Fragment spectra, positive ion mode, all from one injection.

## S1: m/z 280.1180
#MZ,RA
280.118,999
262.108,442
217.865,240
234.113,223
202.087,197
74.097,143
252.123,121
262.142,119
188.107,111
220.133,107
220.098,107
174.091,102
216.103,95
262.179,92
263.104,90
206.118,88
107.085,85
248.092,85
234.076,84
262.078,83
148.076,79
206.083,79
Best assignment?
Composition C14H18NO5+; not identified further. RT 120 s.
Assigned peaks: 74.097 C4H12N+ | 107.085 C8H11+ | 148.076 C9H10NO+ | 188.107 C12H14NO+ loss of C2H4O4 | 202.087 C12H12NO2+ loss of C2H6O3 | 206.083 C11H12NO3+ loss of C3H6O2 | 206.118 C12H16NO2+ loss of C2H2O3 | 216.103 C13H14NO2+ loss of CH2O2 + H2O | 220.098 C12H14NO3+ loss of C2H4O2 | 234.076 C12H12NO4+ loss of C2H6O | 234.113 C13H16NO3+ loss of CH2O2 | 248.092 C13H14NO4+ loss of CH4O | 262.108 C14H16NO4+ loss of H2O | 280.118 C14H18NO5+ precursor

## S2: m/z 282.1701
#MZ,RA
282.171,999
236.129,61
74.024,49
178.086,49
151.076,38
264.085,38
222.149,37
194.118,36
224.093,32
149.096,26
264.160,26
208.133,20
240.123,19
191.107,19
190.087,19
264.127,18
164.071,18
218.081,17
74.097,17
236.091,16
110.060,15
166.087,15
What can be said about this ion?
C15H24NO4+; most likely C15H23NO4 as [M+H]+. No structure assigned. RT 89 s.
Assigned peaks: 74.024 C2H4NO2+ | 74.097 C4H12N+ | 110.060 C6H8NO+ | 149.096 C10H13O+ | 151.076 C9H11O2+ | 164.071 C9H10NO2+ | 166.087 C9H12NO2+ | 178.086 C10H12NO2+ | 191.107 C12H15O2+ loss of C3H9NO2 | 194.118 C11H16NO2+ loss of C4H8O2 | 208.133 C12H18NO2+ loss of C3H6O2 | 222.149 C13H20NO2+ loss of C2H4O2 | 224.093 C11H14NO4+ loss of C4H10 | 236.129 C13H18NO3+ loss of C2H6O | 240.123 C12H18NO4+ loss of C3H6 | 264.160 C15H22NO3+ loss of H2O | 282.171 C15H24NO4+ precursor

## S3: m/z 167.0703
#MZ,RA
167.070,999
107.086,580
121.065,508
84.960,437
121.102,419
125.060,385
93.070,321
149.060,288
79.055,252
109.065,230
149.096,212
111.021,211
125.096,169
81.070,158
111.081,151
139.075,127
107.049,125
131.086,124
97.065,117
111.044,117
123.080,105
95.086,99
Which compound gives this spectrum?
Composition C9H11O3+; not identified further. RT 233 s.
Assigned peaks: 79.055 C6H7+ loss of C3H4O3 | 81.070 C6H9+ loss of C3H2O3 | 93.070 C7H9+ loss of C2H2O3 | 95.086 C7H11+ loss of C2O3 | 97.065 C6H9O+ loss of C3H2O2 | 107.049 C7H7O+ loss of C2H4O2 | 109.065 C7H9O+ loss of C2H2O2 | 111.044 C6H7O2+ loss of C3H4O | 111.081 C7H11O+ loss of C2O2 | 121.065 C8H9O+ loss of CH2O2 | 123.080 C8H11O+ loss of CO2 | 125.060 C7H9O2+ loss of C2H2O | 139.075 C8H11O2+ loss of CO | 149.060 C9H9O2+ loss of H2O | 167.070 C9H11O3+ precursor

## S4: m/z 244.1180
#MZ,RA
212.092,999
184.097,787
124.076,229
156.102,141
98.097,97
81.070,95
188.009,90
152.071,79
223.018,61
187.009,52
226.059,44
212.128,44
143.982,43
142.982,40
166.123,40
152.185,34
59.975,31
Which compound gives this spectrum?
C11H18NO5+; most likely C11H17NO5 as [M+H]+. No structure assigned. Class: Carboxylic acids and derivatives. RT 237 s.
Assigned peaks: 81.070 C6H9+ | 98.097 C6H12N+ | 124.076 C7H10NO+ | 152.071 C8H10NO2+ loss of C3H8O3 | 156.102 C8H14NO2+ loss of C3H4O3 | 184.097 C9H14NO3+ loss of C2H4O2 | 212.092 C10H14NO4+ loss of CH4O

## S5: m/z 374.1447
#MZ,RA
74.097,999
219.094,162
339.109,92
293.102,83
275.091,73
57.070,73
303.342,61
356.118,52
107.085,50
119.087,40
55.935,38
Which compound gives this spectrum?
Composition C16H24NO9+; not identified further. This ion alone may not settle the call. RT 176 s.
Assigned peaks: 57.070 C4H9+ | 74.097 C4H12N+ | 107.085 C8H11+ | 119.087 C9H11+ | 339.109 C16H19O8+ loss of H2O + NH3

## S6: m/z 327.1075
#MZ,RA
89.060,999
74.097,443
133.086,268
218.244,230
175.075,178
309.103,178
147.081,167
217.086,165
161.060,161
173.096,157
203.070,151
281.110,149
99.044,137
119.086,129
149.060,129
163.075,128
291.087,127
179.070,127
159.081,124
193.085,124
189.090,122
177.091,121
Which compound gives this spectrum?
C15H19O8+; most likely C15H18O8 as [M+H]+. No structure assigned. RT 146 s.
Assigned peaks: 89.060 C4H9O2+ | 99.044 C5H7O2+ | 119.086 C9H11+ | 133.086 C6H13O3+ | 147.081 C10H11O+ | 149.060 C9H9O2+ | 159.081 C11H11O+ | 161.060 C10H9O2+ | 163.075 C10H11O2+ | 173.096 C12H13O+ | 175.075 C11H11O2+ | 177.091 C11H13O2+ | 179.070 C10H11O3+ | 203.070 C12H11O3+ | 291.087 C15H15O6+ loss of 2 H2O

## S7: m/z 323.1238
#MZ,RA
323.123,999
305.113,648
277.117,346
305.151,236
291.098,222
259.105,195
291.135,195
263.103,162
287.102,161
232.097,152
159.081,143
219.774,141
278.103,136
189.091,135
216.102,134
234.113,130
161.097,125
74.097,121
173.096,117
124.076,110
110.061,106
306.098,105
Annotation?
Composition C15H19N2O6+; not identified further. RT 108 s.
Assigned peaks: 74.097 C4H12N+ | 110.061 C6H8NO+ | 124.076 C7H10NO+ | 159.081 C11H11O+ | 161.097 C11H13O+ | 173.096 C12H13O+ | 189.091 C12H13O2+ | 216.102 C13H14NO2+ | 232.097 C13H14NO3+ loss of C2H5NO3 | 234.113 C13H16NO3+ loss of C2H3NO3 | 259.105 C11H17NO6+• | 263.103 C13H15N2O4+ loss of C2H4O2 | 278.103 C14H16NO5+ loss of CH3NO | 291.098 C14H15N2O5+ loss of CH4O | 305.113 C15H17N2O5+ loss of H2O | 306.098 C15H16NO6+ loss of NH3 | 323.123 C15H19N2O6+ precursor

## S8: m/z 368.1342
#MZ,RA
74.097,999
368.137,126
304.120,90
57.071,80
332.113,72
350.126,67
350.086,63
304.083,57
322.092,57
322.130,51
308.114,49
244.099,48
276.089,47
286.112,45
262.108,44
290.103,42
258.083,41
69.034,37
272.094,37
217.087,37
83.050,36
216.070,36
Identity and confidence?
Composition C17H22NO8+; not identified further. RT 141 s.
Assigned peaks: 57.071 C4H9+ | 74.097 C4H12N+ | 262.108 C14H16NO4+ | 290.103 C15H16NO5+ loss of C2H6O3 | 304.083 C15H14NO6+ loss of C2H8O2 | 308.114 C15H18NO6+ loss of C2H4O2 | 322.092 C15H16NO7+ loss of C2H6O | 322.130 C16H20NO6+ loss of CH2O2 | 332.113 C17H18NO6+ loss of 2 H2O | 368.137 C17H22NO8+ precursor

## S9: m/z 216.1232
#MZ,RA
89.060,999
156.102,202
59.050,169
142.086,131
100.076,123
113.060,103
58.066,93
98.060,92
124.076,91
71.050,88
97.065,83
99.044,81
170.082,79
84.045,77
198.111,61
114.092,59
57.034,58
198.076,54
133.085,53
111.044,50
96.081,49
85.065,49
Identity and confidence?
C10H18NO4+; most likely C10H17NO4 as [M+H]+. No structure assigned. RT 87 s.
Assigned peaks: 57.034 C3H5O+ | 58.066 C3H8N+ | 59.050 C3H7O+ | 71.050 C4H7O+ | 84.045 C4H6NO+ | 85.065 C5H9O+ | 89.060 C4H9O2+ | 96.081 C6H10N+ | 97.065 C6H9O+ | 98.060 C5H8NO+ | 99.044 C5H7O2+ | 100.076 C5H10NO+ | 111.044 C6H7O2+ | 113.060 C6H9O2+ | 114.092 C6H12NO+ | 124.076 C7H10NO+ loss of C3H8O3 | 142.086 C7H12NO2+ loss of C3H6O2 | 156.102 C8H14NO2+ loss of C2H4O2 | 170.082 C8H12NO3+ loss of C2H6O

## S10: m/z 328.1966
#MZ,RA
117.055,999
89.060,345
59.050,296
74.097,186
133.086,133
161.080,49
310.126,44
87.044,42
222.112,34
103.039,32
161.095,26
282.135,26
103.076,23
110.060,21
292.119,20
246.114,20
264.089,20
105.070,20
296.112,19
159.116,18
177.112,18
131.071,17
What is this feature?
C13H30NO8+; most likely C13H26O8 as [M+NH4]+. No structure assigned. Class: Carboxylic acids and derivatives. RT 178 s.
Assigned peaks: 59.050 C3H7O+ | 87.044 C4H7O2+ | 89.060 C4H9O2+ | 117.055 C5H9O3+ | 133.086 C6H13O3+ | 161.080 C7H13O4+
Structure candidates for C13H26O8 [M+NH4]+, most likely first: COC(=O)COCCOCCOCCOCCOCCO (0.23) | none of these (0.77)

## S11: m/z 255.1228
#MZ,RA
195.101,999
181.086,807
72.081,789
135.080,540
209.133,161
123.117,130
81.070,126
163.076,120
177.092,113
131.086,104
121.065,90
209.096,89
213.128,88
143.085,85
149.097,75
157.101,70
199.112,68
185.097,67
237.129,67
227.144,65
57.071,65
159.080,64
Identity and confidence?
Composition C13H19O5+; not identified further. RT 342 s.
Assigned peaks: 57.071 C4H9+ | 81.070 C6H9+ | 121.065 C8H9O+ | 123.117 C9H15+ | 131.086 C10H11+ | 135.080 C9H11O+ | 143.085 C11H11+ | 149.097 C10H13O+ | 157.101 C12H13+ loss of CH6O5 | 159.080 C11H11O+ loss of C2H8O4 | 163.076 C10H11O2+ loss of C3H8O3 | 177.092 C11H13O2+ loss of C2H6O3 | 181.086 C10H13O3+ loss of C3H6O2 | 195.101 C11H15O3+ loss of C2H4O2
Structure candidates for C13H18O5 [M+H]+, most likely first: CC(=O)OC1CC2C(=O)OC(C)C2C(C=O)C1C (0.05) | COC(=O)C1=COC(OC(C)=O)C2C(C)CCC12 (0.04) | COC(=O)CC1CCC2OC3CC2(CC2OC23)O1 (0.04) | none of these (0.87)

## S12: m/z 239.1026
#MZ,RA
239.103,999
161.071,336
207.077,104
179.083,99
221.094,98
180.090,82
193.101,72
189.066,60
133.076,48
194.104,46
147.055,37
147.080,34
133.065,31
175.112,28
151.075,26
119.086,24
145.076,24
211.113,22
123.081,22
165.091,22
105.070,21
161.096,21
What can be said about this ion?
C11H15N2O4+; most likely C11H14N2O4 as [M+H]+. No structure assigned. RT 207 s.
Assigned peaks: 105.070 C8H9+ | 119.086 C9H11+ | 123.081 C8H11O+ | 133.065 C9H9O+ | 133.076 C8H9N2+ | 145.076 C9H9N2+ loss of C2H6O4 | 147.055 C8H7N2O+ loss of C3H8O3 | 147.080 C10H11O+ loss of CH4N2O3 | 151.075 C9H11O2+ loss of C2H4N2O2 | 161.071 C9H9N2O+ loss of C2H6O3 | 165.091 C10H13O2+ loss of CH2N2O2 | 180.090 C9H12N2O2+• | 189.066 C10H9N2O2+ loss of CH6O2 | 207.077 C10H11N2O3+ loss of CH4O | 239.103 C11H15N2O4+ precursor
Structure candidates for C11H14N2O4 [M+H]+, most likely first: 3-[5-(3-methoxy-3-oxopropyl)pyrazin-2-yl]propanoic acid, COC(=O)CCc1cnc(CCC(=O)O)cn1 (0.17) | none of these (0.83)

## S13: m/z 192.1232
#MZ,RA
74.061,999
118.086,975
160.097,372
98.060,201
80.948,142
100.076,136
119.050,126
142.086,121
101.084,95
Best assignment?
C8H18NO4+; most likely C8H17NO4 as [M+H]+. No structure assigned. RT 46 s.
Assigned peaks: 74.061 C3H8NO+ | 98.060 C5H8NO+ loss of C3H10O3 | 100.076 C5H10NO+ loss of C3H8O3 | 118.086 C5H12NO2+ loss of C3H6O2 | 160.097 C7H14NO3+ loss of CH4O

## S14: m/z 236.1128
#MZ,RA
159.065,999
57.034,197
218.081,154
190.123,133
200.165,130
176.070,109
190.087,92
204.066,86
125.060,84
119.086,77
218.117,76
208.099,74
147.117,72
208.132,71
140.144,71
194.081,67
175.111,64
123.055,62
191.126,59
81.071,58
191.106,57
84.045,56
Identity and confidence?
Composition C9H18NO6+; not identified further. RT 247 s.
Assigned peaks: 57.034 C3H5O+ | 81.071 C6H9+ | 125.060 C7H9O2+ | 159.065 C7H11O4+ loss of C2H7NO2
Structure candidates for C9H14O6 [M+NH4]+, most likely first: triacetin, CC(=O)OCC(COC(C)=O)OC(C)=O (0.43) | none of these (0.57)

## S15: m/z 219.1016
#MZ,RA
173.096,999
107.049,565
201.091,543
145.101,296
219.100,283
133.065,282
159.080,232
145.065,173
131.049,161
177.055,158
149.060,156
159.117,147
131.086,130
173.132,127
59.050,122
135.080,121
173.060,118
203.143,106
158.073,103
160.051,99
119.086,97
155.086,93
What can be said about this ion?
Composition C13H15O3+; not identified further. RT 338 s.
Assigned peaks: 59.050 C3H7O+ | 107.049 C7H7O+ | 119.086 C9H11+ | 131.049 C9H7O+ loss of C4H8O2 | 131.086 C10H11+ loss of C3H4O3 | 133.065 C9H9O+ loss of C4H6O2 | 135.080 C9H11O+ loss of C4H4O2 | 145.065 C10H9O+ loss of C3H6O2 | 145.101 C11H13+ loss of C2H2O3 | 149.060 C9H9O2+ loss of C4H6O | 155.086 C12H11+ loss of CH2O2 + H2O | 158.073 C11H10O+• | 159.080 C11H11O+ loss of C2H4O2 | 173.060 C11H9O2+ loss of C2H6O | 173.096 C12H13O+ loss of CH2O2 | 177.055 C10H9O3+ loss of C3H6 | 201.091 C13H13O2+ loss of H2O | 219.100 C13H15O3+ precursor

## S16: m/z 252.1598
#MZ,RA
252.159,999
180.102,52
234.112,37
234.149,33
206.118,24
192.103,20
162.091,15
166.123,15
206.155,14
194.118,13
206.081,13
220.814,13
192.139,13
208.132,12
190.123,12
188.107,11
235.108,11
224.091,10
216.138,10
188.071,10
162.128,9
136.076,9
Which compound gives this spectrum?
Composition C14H22NO3+; not identified further. RT 55 s.
Assigned peaks: 136.076 C8H10NO+ | 162.091 C10H12NO+ loss of C4H10O2 | 162.128 C11H16N+ loss of C3H6O3 | 166.123 C10H16NO+ loss of C4H6O2 | 180.102 C10H14NO2+ loss of C4H8O | 190.123 C12H16NO+ loss of C2H6O2 | 192.103 C11H14NO2+ loss of C3H8O | 192.139 C12H18NO+ loss of C2H4O2 | 194.118 C11H16NO2+ loss of C3H6O | 206.118 C12H16NO2+ loss of C2H6O | 206.155 C13H20NO+ loss of CH2O2 | 216.138 C14H18NO+ loss of 2 H2O | 234.149 C14H20NO2+ loss of H2O | 252.159 C14H22NO3+ precursor

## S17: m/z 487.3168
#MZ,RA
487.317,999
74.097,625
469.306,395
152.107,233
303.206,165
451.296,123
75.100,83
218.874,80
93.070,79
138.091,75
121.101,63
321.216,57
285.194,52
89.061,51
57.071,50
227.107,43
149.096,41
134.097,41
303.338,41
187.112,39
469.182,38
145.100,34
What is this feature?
Composition C28H43N2O5+; not identified further. RT 304 s.
Assigned peaks: 57.071 C4H9+ | 74.097 C4H12N+ | 93.070 C7H9+ | 121.101 C9H13+ | 134.097 C9H12N+ | 138.091 C8H12NO+ | 149.096 C10H13O+ | 152.107 C9H14NO+ | 187.112 C13H15O+ | 227.107 C15H15O2+ | 451.296 C28H39N2O3+ loss of 2 H2O | 469.306 C28H41N2O4+ loss of H2O | 487.317 C28H43N2O5+ precursor

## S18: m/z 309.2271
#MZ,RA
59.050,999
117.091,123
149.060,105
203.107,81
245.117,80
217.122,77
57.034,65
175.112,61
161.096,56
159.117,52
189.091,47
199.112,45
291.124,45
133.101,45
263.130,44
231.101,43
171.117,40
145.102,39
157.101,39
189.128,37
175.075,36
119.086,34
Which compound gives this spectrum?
C15H33O6+; most likely C15H32O6 as [M+H]+. No structure assigned. Class: Organooxygen compounds. RT 273 s.
Assigned peaks: 57.034 C3H5O+ | 59.050 C3H7O+ | 117.091 C6H13O2+ | 133.101 C10H13+ | 159.117 C12H15+ | 161.096 C11H13O+
Structure candidates for C15H32O6 [M+H]+, most likely first: PPG (5), CC(O)COC(C)COC(C)COC(C)COC(C)CO (0.30) | CC(O)COC(C)COCC(C)OCC(C)OCC(C)O (0.07) | none of these (0.63)

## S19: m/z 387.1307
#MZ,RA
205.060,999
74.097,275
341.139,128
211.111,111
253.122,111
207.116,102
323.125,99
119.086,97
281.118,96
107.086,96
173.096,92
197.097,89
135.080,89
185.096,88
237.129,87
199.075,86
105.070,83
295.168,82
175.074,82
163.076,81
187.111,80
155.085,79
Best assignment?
Composition C12H30NaO8P2+; not identified further. This ion alone may not settle the call. RT 268 s.
Assigned peaks: 105.070 C8H9+ | 107.086 C8H11+ | 119.086 C9H11+ | 135.080 C9H11O+ | 163.076 C10H11O2+ | 173.096 C12H13O+ | 205.060 C6H15NaO4P+ | 207.116 C9H20O3P+

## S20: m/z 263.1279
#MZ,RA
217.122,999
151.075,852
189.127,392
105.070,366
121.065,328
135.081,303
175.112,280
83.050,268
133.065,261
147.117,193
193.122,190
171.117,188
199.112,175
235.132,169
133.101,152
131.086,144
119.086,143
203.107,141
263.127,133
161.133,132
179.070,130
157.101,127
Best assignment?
Composition C15H19O4+; not identified further. RT 336 s.
Assigned peaks: 83.050 C5H7O+ | 105.070 C8H9+ | 119.086 C9H11+ | 121.065 C8H9O+ | 131.086 C10H11+ | 133.065 C9H9O+ | 133.101 C10H13+ | 135.081 C9H11O+ | 147.117 C11H15+ | 151.075 C9H11O2+ | 157.101 C12H13+ | 161.133 C12H17+ | 171.117 C13H15+ loss of C2H4O4 | 175.112 C12H15O+ loss of C3H4O3 | 179.070 C10H11O3+ loss of C5H8O | 189.127 C13H17O+ loss of C2H2O3 | 193.122 C12H17O2+ loss of C3H2O2 | 199.112 C14H15O+ loss of CH2O2 + H2O | 203.107 C13H15O2+ loss of C2H4O2 | 217.122 C14H17O2+ loss of CH2O2 | 263.127 C15H19O4+ precursor

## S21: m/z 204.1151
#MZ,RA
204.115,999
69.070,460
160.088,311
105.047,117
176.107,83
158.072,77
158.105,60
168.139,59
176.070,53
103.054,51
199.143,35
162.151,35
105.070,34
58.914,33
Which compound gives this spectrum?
Composition C10H19ClNO+; not identified further. May be an in-source fragment. RT 241 s.
Assigned peaks: 69.070 C5H9+ | 105.047 C5H10Cl+ loss of C5H9NO | 105.070 C8H9+ loss of C2H10ClNO | 168.139 C10H18NO+ loss of HCl | 204.115 C10H19ClNO+ precursor

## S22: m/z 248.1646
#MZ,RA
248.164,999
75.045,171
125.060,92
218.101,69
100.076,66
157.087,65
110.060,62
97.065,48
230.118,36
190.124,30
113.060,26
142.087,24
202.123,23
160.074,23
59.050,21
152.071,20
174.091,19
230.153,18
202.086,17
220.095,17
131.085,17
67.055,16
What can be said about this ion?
Composition C15H22NO2+; not identified further. RT 120 s.
Assigned peaks: 59.050 C3H7O+ | 67.055 C5H7+ | 75.045 C3H7O2+ | 97.065 C6H9O+ | 100.076 C5H10NO+ | 110.060 C6H8NO+ | 113.060 C6H9O2+ | 125.060 C7H9O2+ | 131.085 C10H11+ | 142.087 C7H12NO2+ | 152.071 C8H10NO2+ loss of C7H12 | 190.124 C12H16NO+ loss of C3H6O | 202.123 C13H16NO+ loss of C2H6O | 248.164 C15H22NO2+ precursor

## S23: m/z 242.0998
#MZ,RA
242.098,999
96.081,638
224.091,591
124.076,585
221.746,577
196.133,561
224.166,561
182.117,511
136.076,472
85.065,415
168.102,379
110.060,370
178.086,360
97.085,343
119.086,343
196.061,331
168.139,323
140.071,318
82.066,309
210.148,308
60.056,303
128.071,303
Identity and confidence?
C9H17NNaO5+; most likely C9H17NO5 as [M+Na]+. No structure assigned. Class: Organooxygen compounds. This ion alone may not settle the call. RT 84 s.
Assigned peaks: 82.066 C5H8N+ | 85.065 C5H9O+ | 96.081 C6H10N+ | 110.060 C6H8NO+ | 119.086 C9H11+ | 124.076 C7H10NO+ | 128.071 C6H10NO2+ | 136.076 C8H10NO+ | 140.071 C7H10NO2+ | 168.102 C9H14NO2+ loss of H3NaO3 | 224.091 C9H15NNaO4+ loss of H2O | 242.098 C9H17NNaO5+ precursor

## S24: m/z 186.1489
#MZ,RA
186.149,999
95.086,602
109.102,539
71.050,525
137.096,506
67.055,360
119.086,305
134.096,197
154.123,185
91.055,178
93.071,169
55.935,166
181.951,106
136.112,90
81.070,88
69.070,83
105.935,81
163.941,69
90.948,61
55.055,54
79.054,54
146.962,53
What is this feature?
C10H20NO2+; most likely C10H19NO2 as [M+H]+. No structure assigned. RT 301 s.
Assigned peaks: 55.055 C4H7+ | 67.055 C5H7+ | 69.070 C5H9+ | 71.050 C4H7O+ | 79.054 C6H7+ | 81.070 C6H9+ | 91.055 C7H7+ loss of C3H13NO2 | 93.071 C7H9+ loss of C3H11NO2 | 95.086 C7H11+ loss of C3H9NO2 | 109.102 C8H13+ loss of C2H7NO2 | 119.086 C9H11+ loss of CH9NO2 | 134.096 C9H12N+ loss of CH8O2 | 136.112 C9H14N+ loss of CH6O2 | 137.096 C9H13O+ loss of CH7NO | 154.123 C9H16NO+ loss of CH4O | 186.149 C10H20NO2+ precursor

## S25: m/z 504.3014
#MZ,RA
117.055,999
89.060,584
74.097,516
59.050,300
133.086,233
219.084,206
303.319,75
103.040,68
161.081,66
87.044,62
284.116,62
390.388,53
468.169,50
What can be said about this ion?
Composition C21H46NO12+; not identified further. Class: Carboxylic acids and derivatives. RT 243 s.
Assigned peaks: 59.050 C3H7O+ | 87.044 C4H7O2+ | 89.060 C4H9O2+ | 103.040 C4H7O3+ | 117.055 C5H9O3+ | 133.086 C6H13O3+ | 161.081 C7H13O4+

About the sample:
Source given for the study: environmental samples
MS platform: Q Exactive HF
Study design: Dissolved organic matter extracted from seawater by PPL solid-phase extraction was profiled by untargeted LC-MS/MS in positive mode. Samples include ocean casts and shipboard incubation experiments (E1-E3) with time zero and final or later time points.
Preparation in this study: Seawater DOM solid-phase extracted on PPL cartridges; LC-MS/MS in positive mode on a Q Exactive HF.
Sample metadata: material: seawater dissolved organic matter; method: LC-MS/MS positive mode, Q Exactive HF; setting: incubation experiment E2; extract: PPL solid-phase extraction
Project: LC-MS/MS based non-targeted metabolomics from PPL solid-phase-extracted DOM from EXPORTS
